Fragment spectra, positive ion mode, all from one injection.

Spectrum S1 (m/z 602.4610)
121.0647;54 = C8H9O+ | 133.0857;100 | 147.0802;17 = C10H11O+ | 149.0961;5 = C10H13O+ | 163.1118;5 = C11H15O+ | 165.0908;51 = C10H13O2+ | 177.1121;16 | 209.1168;19 = C12H17O3+ | 247.2052;63 = C17H27O+ | 291.2314;77 = C19H31O2+
Ion C33H64NO8+, likely [M+NH4]+ of C33H60O8; structure open. tR 1177 s.

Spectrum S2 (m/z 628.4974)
97.1010;7 = C7H13+ | 111.1166;5 = C8H15+ | 117.0908;11 = C6H13O2+ | 133.0856;100 = C6H13O3+ | 177.1118;22 = C8H17O4+ | 298.3096;6 = C19H40NO+
Ion C32H70NO10+, likely [M+NH4]+ of C32H66O10; structure open. tR 1187 s.
Candidates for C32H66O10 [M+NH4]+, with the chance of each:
0.50 CCCCCCCCCCCCCCOCCOCCOCCOCCOCCOCCOCCOCCOCCO
0.50 not listed

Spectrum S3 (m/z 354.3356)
301.2923;5 | 319.3138;30 | 336.3385;35 | 337.3092;100 = C22H41O2+ loss of NH3
The ion is C22H44NO2+. tR 1263 s.

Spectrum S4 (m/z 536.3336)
277.1796;7 = C17H25O3+ | 395.3149;100 = C24H43O4+
The ion is C26H51NO8P+. tR 1314 s.

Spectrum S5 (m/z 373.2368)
221.1504;2 | 233.1530;4 = C15H21O2+ | 287.1635;51 = C18H23O3+ loss of C5H10O | 317.1738;3 = C19H25O4+ loss of C4H8 | 355.2257;23 = C23H31O3+ loss of H2O | 373.2358;100 = C23H33O4+ (precursor)
The ion is C23H33O4+. tR 1315 s.

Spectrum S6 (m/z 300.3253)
90.0913;2 = C4H12NO+ | 244.2633;3 = C15H34NO+ loss of C4H8 | 270.2788;1 = C17H36NO+ loss of C2H6 | 272.2948;1 = C17H38NO+ loss of C2H4 | 282.2789;2 | 285.1481;2 | 300.3255;100 = C19H42NO+ (precursor)
The ion is C19H42NO+. tR 1334 s.

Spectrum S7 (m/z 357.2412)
135.1167;3 = C10H15+ | 187.0752;4 = C12H11O2+ | 203.1065;12 = C13H15O2+ | 227.1066;4 = C15H15O2+ | 241.1585;11 = C17H21O+ | 243.1376;20 = C16H19O2+ | 245.1170;4 = C15H17O3+ | 247.2419;3 | 259.1690;67 = C17H23O2+ loss of C6H10O | 283.1690;10 = C19H23O2+ loss of C4H10O | 287.0065;5 | 297.2210;15 = C21H29O+ loss of C2H4O2 | 299.2004;23 = C20H27O2+ loss of C3H6O | 301.1796;64 = C19H25O3+ loss of C4H8 | 315.2316;14 = C21H31O2+ loss of C2H2O | 339.2327;7 = C23H31O2+ loss of H2O | 357.2424;100 = C23H33O3+ (precursor)
The ion is C23H33O3+. tR 1359 s.

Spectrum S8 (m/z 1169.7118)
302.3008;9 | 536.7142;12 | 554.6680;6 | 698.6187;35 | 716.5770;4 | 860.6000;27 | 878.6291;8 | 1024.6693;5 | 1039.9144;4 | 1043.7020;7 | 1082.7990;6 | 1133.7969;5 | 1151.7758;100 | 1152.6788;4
Unknown. tR 1383 s.

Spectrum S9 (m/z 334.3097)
95.0854;18 = C7H11+ | 109.1010;19 = C8H13+ | 121.1011;8 = C9H13+ | 122.0809;6 | 123.1166;19 = C9H15+ | 135.1167;10 = C10H15+ | 137.1323;13 = C10H17+ | 149.1322;8 = C11H17+ | 151.1479;6 = C11H19+ | 163.1478;5 = C12H19+ | 285.2980;7 | 289.2886;6 = C21H37+ loss of CH3NO | 299.2728;15 = C22H35+ loss of H2O + NH3 | 317.2833;100 = C22H37O+ loss of NH3 | 334.3094;94 = C22H40NO+ (precursor)
The ion is C22H40NO+. tR 1440 s.

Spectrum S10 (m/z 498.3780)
226.2528;2 = C15H32N+ | 254.2838;2 = C17H36N+ | 270.1336;6 = C13H20NO5+ | 270.2784;3 = C17H36NO+ | 288.1439;8 = C13H22NO6+ | 298.3101;41 = C19H40NO+ | 316.3205;3 = C19H42NO2+ | 441.2157;4 | 442.2190;3 | 479.3922;2 | 480.3670;23 = C28H50NO5+ loss of H2O | 498.3770;100 = C28H52NO6+ (precursor)
Formula only (level 4): C28H51NO6, [M+H]+. tR 1447 s.

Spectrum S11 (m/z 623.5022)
91.0543;63 = C7H7+ | 93.0699;51 = C7H9+ | 95.0855;100 = C7H11+ | 105.0699;48 = C8H9+ | 107.0854;29 = C8H11+ | 109.1010;65 = C8H13+ | 117.0698;50 = C9H9+ | 119.0854;54 = C9H11+ | 121.1010;21 = C9H13+ | 123.1168;24 = C9H15+ | 129.0696;22 = C10H9+ | 131.0854;62 = C10H11+ | 133.1010;31 = C10H13+ | 143.0854;21 = C11H11+ | 145.1010;37 = C11H13+ | 159.1166;24 = C12H15+ | 313.2732;27 = C19H37O3+ | 623.5031;80 = C41H67O4+ (precursor)
The ion is C41H67O4+. tR 1449 s.

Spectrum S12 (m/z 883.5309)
95.0856;17 = C7H11+ | 157.1004;11 = C12H13+ | 169.1013;17 = C13H13+ | 171.1167;17 = C13H15+ | 183.1169;11 = C14H15+ | 184.0728;29 = C9H12O4+• | 185.1317;15 = C14H17+ | 197.1318;10 = C15H17+ | 199.1479;18 = C15H19+ | 213.1629;19 = C16H21+ | 269.2255;23 = C20H29+ | 283.2415;17 = C21H31+ | 293.2258;37 = C22H29+ | 311.2366;73 = C22H31O+ | 313.2730;100 = C19H37O3+ | 367.2607;48 | 623.4982;17 | 641.5154;10 = C41H69O5+
Lipid PI 38:6 (C47H79O13P, [M+H]+); chains and positions are not fixed. tR 1451 s.

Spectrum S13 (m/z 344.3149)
106.0861;21 = C4H12NO2+ | 272.2946;5 = C17H38NO+ loss of C3H4O2 | 288.2891;14 = C17H38NO2+ loss of C3H4O | 298.2734;100 = C18H36NO2+ loss of C2H6O
Ion C20H42NO3+, likely [M+H]+ of C20H41NO3; structure open. tR 1516 s.
Candidates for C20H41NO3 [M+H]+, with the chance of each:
0.17 CCCCCCCCCCCCCCCCNC(C(=O)O)C(C)O
0.83 not listed

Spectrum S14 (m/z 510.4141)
211.0960;44 = C11H15O4+ | 270.2786;51 = C17H36NO+ | 310.2008;8 = C17H28NO4+ | 492.4040;100 = C30H54NO4+ loss of H2O | 510.4142;70 = C30H56NO5+ (precursor)
The ion is C30H56NO5+. tR 1566 s.

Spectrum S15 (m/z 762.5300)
184.0728;100 = C5H15NO4P+ | 185.0766;18 | 186.0773;6 | 577.5175;19 = C37H69O4+
Ion C40H77NO10P+, likely [M+H]+ of C40H76NO10P; structure open. tR 1608 s.

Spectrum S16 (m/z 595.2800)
239.1726;38 = C11H24N2NaO2+ | 321.9779;27 | 539.3187;7 | 577.5944;14 | 578.2532;100 = C31H41NNaO6S+ loss of NH3
Formula C31H44N2O6S ([M+Na]+), rings plus double bonds: 11. No structure assigned. tR 1655 s.

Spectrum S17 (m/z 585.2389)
211.1648;27 = C9H19N6+ | 340.0068;17 | 567.6088;10 | 568.2322;100 = C27H30F2N8O4+•
Level 4: C27H30F2N8O5 | [M+H]+. tR 1708 s.

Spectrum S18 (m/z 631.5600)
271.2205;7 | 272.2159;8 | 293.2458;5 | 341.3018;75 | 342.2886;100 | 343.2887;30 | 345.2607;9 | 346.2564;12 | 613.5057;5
No confident match or formula. tR 1711 s.

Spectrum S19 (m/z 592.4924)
104.1069;7 = C5H14NO+ | 265.1429;5 = C15H21O4+ | 298.3099;100 = C19H40NO+ | 321.2052;29 = C19H29O4+ | 574.4813;10 = C36H64NO4+ loss of H2O | 592.4923;73 = C36H66NO5+ (precursor)
Formula only (level 4): C36H65NO5, [M+H]+. tR 1813 s.

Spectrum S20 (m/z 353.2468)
93.0737;4 | 119.0489;24 = C8H7O+ | 135.1158;5 = C10H15+ | 197.2322;4 | 213.2083;5 | 222.8274;4 | 241.1218;16 = C16H17O2+ | 297.1843;100 = C20H25O2+ loss of C4H8 | 308.2936;13
The ion is C24H33O2+. tR 2191 s.

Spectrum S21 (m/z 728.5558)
339.2857;22 | 390.2746;100 = C20H41NO4P+ | 710.5974;13
The ion is C41H79NO7P+. tR 2877 s.

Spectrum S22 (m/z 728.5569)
337.2772;24 = C24H35N+• | 339.2695;5 = C24H35O+ | 364.2611;7 | 390.3004;22 = C24H40NO3+ | 392.2699;100 | 710.5706;16
The ion is C41H79NO7P+. tR 3000 s.

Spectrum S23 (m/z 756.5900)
339.2686;7 = C24H35O+ | 367.3213;27 = C23H43O3+ | 390.2795;100 = C27H36NO+ | 392.2838;6 | 393.2982;10 = C24H41O4+ | 394.2913;6 | 418.2839;39 | 615.5851;10 = C38H80O3P+ | 697.5122;7 = C40H74O7P+ loss of C3H9N | 738.6136;20
Ion C43H83NO7P+, likely [M+H]+ of C43H82NO7P; structure open. tR 3155 s.

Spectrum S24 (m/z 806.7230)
184.0017;13 | 507.4570;50 | 509.4594;7 | 521.4514;76 | 533.4643;14 | 535.4679;100 = C34H63O4+ | 536.0941;4 | 547.4783;17 | 549.4885;39 = C35H65O4+ | 561.4976;61 | 563.5043;15 | 575.4995;8 = C37H67O4+ | 589.5220;18 = C38H69O4+ | 603.5411;5 | 747.4994;7 | 789.7007;27 = C50H93O6+ loss of NH3
The ion is C50H96NO6+. tR 3912 s.

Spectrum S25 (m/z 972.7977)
311.2368;5 = C22H31O+ | 313.2248;10 | 623.5402;22 = C42H71O3+ | 625.5444;42 = C41H71NO3+• | 627.5439;100 | 629.5655;8 = C45H73O+ | 649.6356;5 | 651.5856;5 = C48H75+ | 653.5699;13 = C40H77O6+ | 671.5639;4 | 699.5439;24 = C43H73NO6+• | 937.8971;6 | 955.8178;77
The ion is C63H106NO6+. Likely class: Glycerolipids. tR 3974 s.

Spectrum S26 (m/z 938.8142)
313.2076;6 | 591.5456;45 = C42H71O+ | 617.6294;8 | 625.5222;6 = C41H69O4+ | 637.5559;11 = C43H73O3+ | 639.5552;17 = C39H75O6+ | 651.5481;21 | 653.6613;8 = C46H85O+ | 665.6407;7 = C43H85O4+ | 903.8235;5 | 921.8193;100 = C60H107NO5+•
The ion is C60H108NO6+. tR 4086 s.

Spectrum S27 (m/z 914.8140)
577.5474;7 | 587.4949;5 | 589.4740;9 | 591.5546;12 | 601.5098;24 = C38H67NO4+• | 603.5547;27 = C36H75O6+ | 605.6400;6 | 615.5406;66 | 617.5594;20 | 627.5170;8 | 629.5574;10 | 641.5578;11 | 879.8235;14 | 897.7945;100 = C58H105O6+ loss of NH3
The ion is C58H108NO6+. tR 4106 s.

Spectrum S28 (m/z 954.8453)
577.5413;15 | 603.5412;5 | 605.5471;22 = C39H73O4+ | 627.5521;6 = C38H75O6+ | 653.5610;16 | 655.5792;28 | 681.5995;14 = C42H81O6+ | 919.8425;7 | 937.8508;100 = C61H111NO5+•
The ion is C61H112NO6+. tR 4165 s.

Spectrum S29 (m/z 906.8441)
523.4546;15 | 551.5001;28 = C35H67O4+ | 577.5250;15 | 579.5502;30 | 605.5650;100 | 607.5660;32 = C39H75O4+ | 633.5757;73 | 661.6090;17 = C43H81O4+ | 889.8226;17 = C57H109O6+ loss of NH3
triacylglycerol; TG 54:1; C57H108O6; [M+NH4]+. tR 4285 s.

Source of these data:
Organism: Homo sapiens
MS platform: LTQ Orbitrap Velos
Preparation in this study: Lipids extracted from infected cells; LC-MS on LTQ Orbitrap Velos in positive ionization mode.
Sample metadata: treatment: icSARS-CoV infection; time: 12 h post-infection; strain: 2B4; method: lipidomics, positive ionization, LTQ Orbitrap Velos; material: cells; dose: MOI 5
Project: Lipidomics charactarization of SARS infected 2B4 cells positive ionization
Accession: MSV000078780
